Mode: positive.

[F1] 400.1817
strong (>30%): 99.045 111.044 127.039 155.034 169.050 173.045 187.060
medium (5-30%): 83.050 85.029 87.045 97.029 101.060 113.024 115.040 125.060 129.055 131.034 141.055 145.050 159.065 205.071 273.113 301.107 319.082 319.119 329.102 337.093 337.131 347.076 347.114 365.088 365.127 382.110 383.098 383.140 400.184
Peaks explained: 169.050 C8H9O4+, 155.034 C7H7O4+. Likely formula C15H26O11 ([M+NH4]+, ion C15H30NO11+). Likely class: Organooxygen compounds. Estimated probability 0.99. Retention 2.5 min.

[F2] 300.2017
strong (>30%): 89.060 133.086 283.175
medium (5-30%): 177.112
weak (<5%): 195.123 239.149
Main product ions: 283.175 C12H27O7+, 133.086 C6H13O3+, 89.060 C4H9O2+. C12H26O7, seen as [M+NH4]+; assigned to Hexaethylene glycol, OCCOCCOCCOCCOCCOCCO. Likely class: Organooxygen compounds. Estimated probability 0.95. Retention 2.5 min.
Candidates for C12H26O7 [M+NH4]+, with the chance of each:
95% Hexaethylene glycol, OCCOCCOCCOCCOCCOCCO
5% none of these

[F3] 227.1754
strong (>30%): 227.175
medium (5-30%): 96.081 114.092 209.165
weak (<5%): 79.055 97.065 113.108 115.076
Fragment formulas: 209.165 C12H21N2O+, 96.081 C6H10N+. Ion formula C12H23N2O2+; adduct and structure open. Estimated probability 0.99. Retention 2.5 min.

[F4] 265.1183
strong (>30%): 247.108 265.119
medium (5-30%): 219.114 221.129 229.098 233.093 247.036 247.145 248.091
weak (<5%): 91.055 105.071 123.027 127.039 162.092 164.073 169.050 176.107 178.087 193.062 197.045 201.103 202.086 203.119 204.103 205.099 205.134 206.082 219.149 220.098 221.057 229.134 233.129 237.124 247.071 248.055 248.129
Main product ions: 247.108 C13H15N2O3+, 229.098 C13H13N2O2+. Ion formula C13H17N2O4+; adduct and structure open. Estimated probability 0.99. Retention 2.5 min.

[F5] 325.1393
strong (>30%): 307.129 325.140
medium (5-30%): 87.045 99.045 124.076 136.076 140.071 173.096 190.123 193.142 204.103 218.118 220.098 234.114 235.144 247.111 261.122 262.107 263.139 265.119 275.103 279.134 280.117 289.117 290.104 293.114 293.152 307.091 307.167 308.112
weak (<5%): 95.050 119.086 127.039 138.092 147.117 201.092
Assigned ions: 307.129 C15H19N2O5+, 293.114 C14H17N2O5+, 279.134 C14H19N2O4+. Ion formula C15H21N2O6+; adduct and structure open. Estimated probability 0.99. Retention 2.5 min.

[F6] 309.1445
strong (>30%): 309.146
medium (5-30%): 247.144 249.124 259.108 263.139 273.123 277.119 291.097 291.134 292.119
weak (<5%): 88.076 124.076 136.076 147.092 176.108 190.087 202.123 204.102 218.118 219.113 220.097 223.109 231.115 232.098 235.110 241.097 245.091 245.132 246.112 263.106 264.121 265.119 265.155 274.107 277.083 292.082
Main product ions: 292.119 C15H18NO5+, 291.134 C15H19N2O4+. Ion formula C15H21N2O5+; adduct and structure open. Estimated probability 1.00. Retention 2.5 min.

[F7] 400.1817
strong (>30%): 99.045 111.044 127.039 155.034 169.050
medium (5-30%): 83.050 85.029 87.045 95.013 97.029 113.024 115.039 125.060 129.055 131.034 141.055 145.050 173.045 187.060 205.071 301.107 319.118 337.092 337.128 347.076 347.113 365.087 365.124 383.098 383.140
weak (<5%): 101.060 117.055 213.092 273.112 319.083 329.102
Fragments: 169.050 C8H9O4+, 155.034 C7H7O4+. Likely formula C15H26O11 ([M+NH4]+, ion C15H30NO11+). Likely class: Organooxygen compounds. Estimated probability 0.99. Retention 2.6 min.

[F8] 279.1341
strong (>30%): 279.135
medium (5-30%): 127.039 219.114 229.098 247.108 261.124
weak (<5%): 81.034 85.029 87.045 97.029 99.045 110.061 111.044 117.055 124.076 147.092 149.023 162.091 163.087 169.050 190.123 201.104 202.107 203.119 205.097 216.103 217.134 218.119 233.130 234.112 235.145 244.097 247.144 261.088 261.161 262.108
Fragment formulas: 261.124 C14H17N2O3+, 247.108 C13H15N2O3+. Tentative composition C14H19N2O4+. Estimated probability 0.79. Retention 2.6 min.

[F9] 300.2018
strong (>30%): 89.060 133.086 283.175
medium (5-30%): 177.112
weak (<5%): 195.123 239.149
Fragments: 283.175 C12H27O7+, 133.086 C6H13O3+, 89.060 C4H9O2+. C12H26O7, seen as [M+NH4]+; assigned to Hexaethylene glycol, OCCOCCOCCOCCOCCOCCO. Likely class: Organooxygen compounds. Estimated probability 0.95. Retention 2.6 min.
Candidates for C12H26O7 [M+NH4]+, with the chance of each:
95% Hexaethylene glycol, OCCOCCOCCOCCOCCOCCO
5% none of these

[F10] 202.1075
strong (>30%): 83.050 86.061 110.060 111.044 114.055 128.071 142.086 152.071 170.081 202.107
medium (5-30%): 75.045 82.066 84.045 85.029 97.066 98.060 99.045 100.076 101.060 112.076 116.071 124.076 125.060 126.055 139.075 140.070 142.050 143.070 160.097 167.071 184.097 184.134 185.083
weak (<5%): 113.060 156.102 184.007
Peaks explained: 142.086 C7H12NO2+, 128.071 C6H10NO2+, 111.044 C6H7O2+, 110.060 C6H8NO+. Ion formula C9H16NO4+; adduct and structure open. Possibly formed in the source. Estimated probability 1.00. Retention 2.6 min.

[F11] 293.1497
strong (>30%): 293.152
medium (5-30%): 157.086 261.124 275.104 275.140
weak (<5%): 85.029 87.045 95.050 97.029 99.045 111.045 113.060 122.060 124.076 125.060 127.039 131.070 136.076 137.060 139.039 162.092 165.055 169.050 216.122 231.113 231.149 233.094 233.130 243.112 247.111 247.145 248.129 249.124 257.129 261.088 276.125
Fragments: 275.140 C15H19N2O3+, 261.124 C14H17N2O3+, 247.145 C14H19N2O2+, 157.086 C8H13O3+, 87.045 C4H7O2+, 85.029 C4H5O2+. Ion formula C15H21N2O4+; adduct and structure open. Estimated probability 0.97. Retention 2.6 min.

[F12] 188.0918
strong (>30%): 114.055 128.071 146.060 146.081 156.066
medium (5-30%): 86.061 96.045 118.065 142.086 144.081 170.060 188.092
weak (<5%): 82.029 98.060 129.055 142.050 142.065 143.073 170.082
Peaks explained: 146.081 C6H12NO3+, 128.071 C6H10NO2+, 114.055 C5H8NO2+. Ion formula C8H14NO4+; adduct and structure open. Estimated probability 1.00. Retention 2.6 min.

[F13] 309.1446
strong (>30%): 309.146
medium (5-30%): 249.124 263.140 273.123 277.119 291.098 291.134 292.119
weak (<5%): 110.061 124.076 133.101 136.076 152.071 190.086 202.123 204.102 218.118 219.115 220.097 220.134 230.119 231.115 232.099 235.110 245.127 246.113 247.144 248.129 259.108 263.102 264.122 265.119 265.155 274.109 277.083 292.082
Peaks explained: 292.119 C15H18NO5+, 291.134 C15H19N2O4+, 277.119 C14H17N2O4+. Ion formula C15H21N2O5+; adduct and structure open. Estimated probability 1.00. Retention 2.6 min.

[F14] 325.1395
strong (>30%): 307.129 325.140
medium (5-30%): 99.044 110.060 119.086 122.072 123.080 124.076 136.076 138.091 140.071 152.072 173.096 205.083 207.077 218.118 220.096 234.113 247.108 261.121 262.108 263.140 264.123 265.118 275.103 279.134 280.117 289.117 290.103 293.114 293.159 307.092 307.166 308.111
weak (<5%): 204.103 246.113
Ion formula C15H21N2O6+; adduct and structure open. Estimated probability 0.99. Retention 2.6 min.

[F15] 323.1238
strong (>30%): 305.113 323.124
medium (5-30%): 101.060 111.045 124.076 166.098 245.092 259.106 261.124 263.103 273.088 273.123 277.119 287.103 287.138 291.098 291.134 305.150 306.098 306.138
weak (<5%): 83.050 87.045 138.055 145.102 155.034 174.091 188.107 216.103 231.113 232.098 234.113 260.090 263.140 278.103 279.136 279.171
Assigned ions: 305.113 C15H17N2O5+, 291.098 C14H15N2O5+, 287.103 C15H15N2O4+. Ion formula C15H19N2O6+; adduct and structure open. Estimated probability 0.99. Retention 2.6 min.

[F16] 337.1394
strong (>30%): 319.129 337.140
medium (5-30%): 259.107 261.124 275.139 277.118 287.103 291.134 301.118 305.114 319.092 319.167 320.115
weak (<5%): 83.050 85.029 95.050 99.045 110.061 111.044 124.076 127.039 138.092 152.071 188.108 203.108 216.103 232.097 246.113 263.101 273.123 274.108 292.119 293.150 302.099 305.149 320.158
Fragments: 319.129 C16H19N2O5+, 305.114 C15H17N2O5+, 291.134 C15H19N2O4+, 277.118 C14H17N2O4+. Ion formula C16H21N2O6+; adduct and structure open. Estimated probability 0.99. Retention 2.6 min.

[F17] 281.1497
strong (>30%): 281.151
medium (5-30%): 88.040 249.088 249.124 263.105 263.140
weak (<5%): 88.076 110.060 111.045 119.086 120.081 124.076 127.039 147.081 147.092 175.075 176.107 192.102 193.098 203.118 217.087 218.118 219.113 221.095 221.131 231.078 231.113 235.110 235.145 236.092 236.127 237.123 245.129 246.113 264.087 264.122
Fragments: 263.140 C14H19N2O3+, 88.040 C3H6NO2+. Ion formula C14H21N2O4+; adduct and structure open. Estimated probability 0.91. Retention 2.7 min.

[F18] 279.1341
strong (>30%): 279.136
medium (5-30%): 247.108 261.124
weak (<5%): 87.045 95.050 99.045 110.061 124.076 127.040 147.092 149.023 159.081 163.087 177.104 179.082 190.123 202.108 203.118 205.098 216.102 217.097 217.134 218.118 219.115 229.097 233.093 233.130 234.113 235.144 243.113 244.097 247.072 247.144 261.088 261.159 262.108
Fragments: 261.124 C14H17N2O3+, 247.108 C13H15N2O3+. Tentative composition C14H19N2O4+. Estimated probability 0.79. Retention 2.7 min.

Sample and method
Source given for the study: environmental samples
MS platform: Q Exactive
Setting: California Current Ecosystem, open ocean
Extract: solid-phase extraction, PPL cartridge
Material: seawater dissolved organic matter
Dataset: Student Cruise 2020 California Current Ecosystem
